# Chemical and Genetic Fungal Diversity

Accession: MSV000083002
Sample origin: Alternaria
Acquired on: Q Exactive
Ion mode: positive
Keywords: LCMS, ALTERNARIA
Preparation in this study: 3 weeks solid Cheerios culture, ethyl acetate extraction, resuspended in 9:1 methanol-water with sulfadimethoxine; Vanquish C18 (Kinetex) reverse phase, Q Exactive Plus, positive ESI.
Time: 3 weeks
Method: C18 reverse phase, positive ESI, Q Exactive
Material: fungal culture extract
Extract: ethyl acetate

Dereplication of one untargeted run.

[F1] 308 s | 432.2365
m_z 432.2372 height 100 assignment C24H34NO6+ (precursor)
m_z 120.0652 height 94 assignment C4H10NO3+
m_z 102.0547 height 90 assignment C4H8NO2+
m_z 313.1788 height 54 assignment C20H25O3+ loss of C4H9NO3
m_z 74.0599 height 54 assignment C3H8NO+
m_z 392.0652 height 50
m_z 414.2264 height 41 assignment C24H32NO5+ loss of H2O
m_z 267.1737 height 38 assignment C19H23O+ loss of C5H11NO5
m_z 105.0696 height 35 assignment C8H9+
m_z 295.1682 height 34 assignment C20H23O2+ loss of C4H11NO4
m_z 239.1788 height 29 assignment C18H23+ loss of C6H11NO6
m_z 161.1319 height 27 assignment C12H17+
m_z 386.2315 height 26 assignment C23H32NO4+ loss of CH2O2
m_z 213.1631 height 25 assignment C16H21+
m_z 95.0489 height 25 assignment C6H7O+
m_z 227.1786 height 23 assignment C17H23+
m_z 157.1007 height 22 assignment C12H13+
m_z 287.1999 height 22 assignment C19H27O2+ loss of C5H7NO4
Which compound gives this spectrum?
Ion formula probably C24H34NO6+. Confidence 0.77.

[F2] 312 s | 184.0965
m_z 184.0963 height 100 assignment C9H14NO3+ (precursor)
m_z 139.0750 height 40 assignment C8H11O2+ loss of CH3NO
m_z 125.0594 height 30 assignment C7H9O2+ loss of C2H5NO
m_z 167.0698 height 23 assignment C9H11O3+ loss of NH3
m_z 166.0858 height 11 assignment C9H12NO2+ loss of H2O
m_z 157.0855 height 5 assignment C8H13O3+ loss of HCN
m_z 97.0646 height 4 assignment C6H9O+ loss of C3H5NO2
m_z 121.0645 height 4 assignment C8H9O+ loss of CH5NO2
m_z 142.0495 height 3 assignment C6H8NO3+ loss of C3H6
m_z 142.0859 height 3 assignment C7H12NO2+ loss of C2H2O
m_z 124.0753 height 3 assignment C7H10NO+ loss of C2H4O2
m_z 111.0801 height 2 assignment C7H11O+ loss of C2H3NO2
m_z 140.0785 height 2
m_z 72.0806 height 2 assignment C4H10N+ loss of C5H4O3
m_z 83.0489 height 2
m_z 168.0730 height 1
m_z 93.0696 height 1
m_z 107.0489 height 1
Which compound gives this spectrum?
Ion C9H14NO3+, likely [M+H]+ of C9H13NO3; structure open. Confidence 0.93.
Structure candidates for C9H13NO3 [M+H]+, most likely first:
- 3-Aipta, CC(=O)C1=C(O)C(C(C)C)NC1=O (0.15)
- other (0.85)

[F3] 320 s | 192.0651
m_z 192.0643 height 100 assignment C10H10NO3+ (precursor)
m_z 174.0545 height 83 assignment C10H8NO2+ loss of H2O
m_z 175.0581 height 4
m_z 150.0546 height 3
m_z 146.0596 height 1
m_z 151.0386 height 1
m_z 131.0854 height 1
What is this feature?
Composition C10H10NO3+; not identified further. Confidence 1.00.

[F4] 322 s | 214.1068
m_z 172.0964 height 100 assignment C8H14NO3+ loss of C2H2O
m_z 214.1071 height 22 assignment C10H16NO4+ (precursor)
m_z 57.0701 height 10 assignment C4H9+ loss of C6H7NO4
m_z 86.0962 height 7 assignment C5H12N+ loss of C5H4O4
m_z 85.0646 height 7 assignment C5H9O+ loss of C5H7NO3
m_z 196.0964 height 6 assignment C10H14NO3+ loss of H2O
m_z 173.0997 height 5
m_z 140.0338 height 4 assignment C6H6NO3+ loss of C4H10O
m_z 154.0858 height 3
m_z 112.0755 height 3
m_z 102.0184 height 3
m_z 81.0698 height 2
m_z 95.0854 height 2
m_z 69.0698 height 2
m_z 129.0907 height 2
m_z 128.0340 height 2
m_z 157.1010 height 2
m_z 144.1016 height 2
Annotation?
Composition C10H16NO4+; not identified further. Confidence 1.00.

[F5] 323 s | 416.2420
m_z 188.0549 height 100 assignment C7H10NO5+
m_z 271.2050 height 66 assignment C19H27O+ loss of C5H7NO4
m_z 152.0339 height 62 assignment C7H6NO3+
m_z 120.0653 height 53 assignment C4H10NO3+
m_z 102.0547 height 52 assignment C4H8NO2+
m_z 398.2312 height 49 assignment C24H32NO4+ loss of H2O
m_z 229.1945 height 45 assignment C17H25+ loss of C7H9NO5
m_z 173.1321 height 39 assignment C13H17+
m_z 416.2426 height 36 assignment C24H34NO5+ (precursor)
m_z 84.0442 height 34 assignment C4H6NO+
m_z 213.1632 height 30 assignment C16H21+
m_z 135.0438 height 30 assignment C8H7O2+
m_z 159.1163 height 25 assignment C12H15+
m_z 251.1788 height 24 assignment C19H23+ loss of C5H11NO5
m_z 170.0443 height 22 assignment C7H8NO4+
m_z 199.1476 height 22 assignment C15H19+
m_z 74.0599 height 22 assignment C3H8NO+
m_z 227.1787 height 22 assignment C17H23+ loss of C7H11NO5
What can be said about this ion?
Composition C24H34NO5+; not identified further. Confidence 1.00.

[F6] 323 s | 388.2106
m_z 342.2053 height 100 assignment C21H28NO3+ loss of CH2O2
m_z 199.1477 height 81 assignment C15H19+ loss of C7H11NO5
m_z 173.1321 height 65 assignment C13H17+
m_z 180.0651 height 51 assignment C9H10NO3+
m_z 388.2107 height 45 assignment C22H30NO5+ (precursor)
m_z 152.0702 height 45 assignment C8H10NO2+
m_z 298.1792 height 42 assignment C19H24NO2+ loss of C3H6O3
m_z 324.1948 height 37 assignment C21H26NO2+ loss of CH2O2 + H2O
m_z 144.0652 height 36 assignment C6H10NO3+
m_z 138.0546 height 26 assignment C7H8NO2+
m_z 126.0546 height 23 assignment C6H8NO2+
m_z 370.2002 height 21 assignment C22H28NO4+ loss of H2O
m_z 159.1165 height 20 assignment C12H15+
m_z 163.1477 height 17 assignment C12H19+
m_z 100.0391 height 17 assignment C4H6NO2+
m_z 154.0493 height 16 assignment C7H8NO3+
m_z 343.2086 height 13
m_z 245.1527 height 13 assignment C16H21O2+ loss of C6H9NO3
What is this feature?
Composition C22H30NO5+; not identified further. Confidence 1.00.

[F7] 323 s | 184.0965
m_z 184.0964 height 100 assignment C9H14NO3+ (precursor)
m_z 139.0751 height 42 assignment C8H11O2+ loss of CH3NO
m_z 125.0594 height 30 assignment C7H9O2+ loss of C2H5NO
m_z 167.0699 height 24 assignment C9H11O3+ loss of NH3
m_z 166.0859 height 11 assignment C9H12NO2+ loss of H2O
m_z 157.0856 height 5 assignment C8H13O3+ loss of HCN
m_z 97.0646 height 4 assignment C6H9O+ loss of C3H5NO2
m_z 142.0859 height 4 assignment C7H12NO2+ loss of C2H2O
m_z 121.0645 height 4 assignment C8H9O+ loss of CH5NO2
m_z 142.0495 height 3 assignment C6H8NO3+ loss of C3H6
m_z 124.0754 height 3 assignment C7H10NO+ loss of C2H4O2
m_z 111.0802 height 3 assignment C7H11O+ loss of C2H3NO2
m_z 72.0807 height 2 assignment C4H10N+ loss of C5H4O3
m_z 140.0785 height 2
m_z 83.0490 height 2
m_z 93.0697 height 2
m_z 114.0912 height 1
m_z 125.0232 height 1
Which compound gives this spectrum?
Ion C9H14NO3+, likely [M+H]+ of C9H13NO3; structure open. Confidence 0.93.
Structure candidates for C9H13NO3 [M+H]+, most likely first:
- 3-Aipta, CC(=O)C1=C(O)C(C(C)C)NC1=O (0.15)
- other (0.85)

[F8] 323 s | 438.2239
m_z 438.2238 height 100 assignment C24H33NNaO5+ (precursor)
m_z 394.1978 height 51 assignment C22H29NNaO4+ loss of C2H4O
m_z 395.2010 height 7
m_z 210.0368 height 2 assignment C7H9NNaO5+
m_z 71.0854 height 2
m_z 194.0808 height 1
m_z 74.0963 height 1
m_z 240.1226 height 1
m_z 269.1868 height 1
m_z 109.1009 height 1
m_z 119.0854 height 1
m_z 81.0697 height 1
m_z 107.0854 height 1
m_z 419.2605 height 1
m_z 95.0854 height 1
m_z 283.1691 height 1
m_z 145.1010 height 1
m_z 121.1010 height 1
Best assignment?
Ion C24H33NNaO5+, likely [M+Na]+ of C24H33NO5; structure open. Confidence 0.94.

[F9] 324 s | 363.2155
m_z 363.2154 height 100 assignment C21H31O5+ (precursor)
m_z 345.2048 height 96 assignment C21H29O4+ loss of H2O
m_z 123.0437 height 88 assignment C7H7O2+
m_z 223.1686 height 64 assignment C14H23O2+ loss of C7H8O3
m_z 327.1944 height 60 assignment C21H27O3+ loss of 2 H2O
m_z 309.1839 height 42 assignment C21H25O2+ loss of 3 H2O
m_z 205.1582 height 33 assignment C14H21O+ loss of C7H10O4
m_z 95.0853 height 31 assignment C7H11+
m_z 141.0542 height 30 assignment C7H9O3+
m_z 95.0489 height 29 assignment C6H7O+
m_z 81.0697 height 28 assignment C6H9+
m_z 201.0905 height 28 assignment C13H13O2+ loss of C8H18O3
m_z 107.0853 height 26 assignment C8H11+
m_z 299.1995 height 22 assignment C20H27O2+ loss of CH2O2 + H2O
m_z 281.1890 height 20 assignment C20H25O+ loss of CH6O4
m_z 219.1009 height 19 assignment C13H15O3+ loss of C8H16O2
m_z 211.1110 height 18
m_z 221.1167 height 18 assignment C13H17O3+ loss of C8H14O2
Identity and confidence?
Composition C21H31O5+; not identified further. Class: Prenol lipids. Confidence 1.00.

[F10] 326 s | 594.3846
m_z 194.1171 height 100 assignment C11H16NO2+
m_z 453.3058 height 66 assignment C23H41N4O5+ loss of C7H11NO2
m_z 481.2994 height 51 assignment C24H41N4O6+ loss of C6H11NO
m_z 594.3844 height 51 assignment C30H52N5O7+ (precursor)
m_z 566.3894 height 35 assignment C29H52N5O6+ loss of CO
m_z 157.0967 height 31 assignment C7H13N2O2+
m_z 58.0653 height 20 assignment C3H8N+
m_z 368.2542 height 15 assignment C19H34N3O4+
m_z 212.1275 height 15 assignment C11H18NO3+
m_z 175.1073 height 14 assignment C7H15N2O3+
m_z 271.1646 height 11 assignment C13H23N2O4+
m_z 114.0547 height 10 assignment C5H8NO2+
m_z 340.2221 height 9 assignment C17H30N3O4+
m_z 454.3086 height 9
m_z 166.1222 height 8 assignment C10H16NO+
m_z 283.1644 height 8 assignment C14H23N2O4+
m_z 482.3019 height 6
m_z 255.1696 height 6 assignment C13H23N2O3+
Annotation?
Ion C30H52N5O7+, likely [M+H]+ of C30H51N5O7; structure open. Class: Peptidomimetics. Confidence 1.00.
Structure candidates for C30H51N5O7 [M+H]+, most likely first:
- Destruxin B, CCC(C)C1N=C(O)C2CCCN2C(=O)C(CC(C)C)OC(=O)CCN=C(O)C(C)N(C)C(=O)C(C(C)C)N(C)C1=O (0.11)
- Bursaphelocide-B, CCC(C)C1N=C(O)C2CCCN2C(=O)C(C(C)CC)OC(=O)CCN=C(O)C(C)N(C)C(=O)C(C(C)C)N(C)C1=O (0.04)
- other (0.85)

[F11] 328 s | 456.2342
m_z 456.2343 height 100 assignment C24H35NNaO6+ (precursor)
m_z 438.2237 height 10 assignment C24H33NNaO5+ loss of H2O
m_z 142.0471 height 10 assignment C4H9NNaO3+
m_z 311.1973 height 5 assignment C19H28NaO2+ loss of C5H7NO4
m_z 210.0368 height 5 assignment C7H9NNaO5+
m_z 412.2078 height 4 assignment C22H31NNaO5+ loss of C2H4O
m_z 420.2134 height 2
m_z 394.2374 height 2
m_z 439.2271 height 2
m_z 337.1759 height 2 assignment C20H26NaO3+ loss of C4H9NO3
m_z 355.1864 height 1 assignment C20H28NaO4+ loss of C4H7NO2
m_z 287.1973 height 1 assignment C17H28NaO2+ loss of C7H7NO4
m_z 269.1872 height 1 assignment C17H26NaO+ loss of C7H9NO5
m_z 312.2008 height 1
m_z 394.1952 height 1
m_z 69.9812 height 1
What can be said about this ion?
Ion C24H35NNaO6+, likely [M+Na]+ of C24H35NO6; structure open. Confidence 0.97.

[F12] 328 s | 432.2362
m_z 120.0652 height 100 assignment C4H10NO3+
m_z 414.2263 height 94 assignment C24H32NO5+ loss of H2O
m_z 285.1841 height 58 assignment C19H25O2+ loss of C5H9NO4
m_z 74.0599 height 57 assignment C3H8NO+
m_z 392.0653 height 56
m_z 313.1790 height 56 assignment C20H25O3+ loss of C4H9NO3
m_z 401.1923 height 44
m_z 102.0547 height 43 assignment C4H8NO2+
m_z 267.1737 height 40 assignment C19H23O+ loss of C5H11NO5
m_z 432.2377 height 32 assignment C24H34NO6+ (precursor)
m_z 269.1894 height 28 assignment C19H25O+ loss of C5H9NO5
m_z 161.1320 height 23 assignment C12H17+
m_z 295.1683 height 21 assignment C20H23O2+ loss of C4H11NO4
m_z 396.2157 height 19 assignment C24H30NO4+ loss of 2 H2O
m_z 386.2314 height 19 assignment C23H32NO4+ loss of CH2O2
m_z 368.2208 height 18 assignment C23H30NO3+ loss of CH2O2 + H2O
m_z 415.2307 height 17
m_z 105.0696 height 17 assignment C8H9+
Annotation?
Composition C24H34NO6+; not identified further. Confidence 1.00.
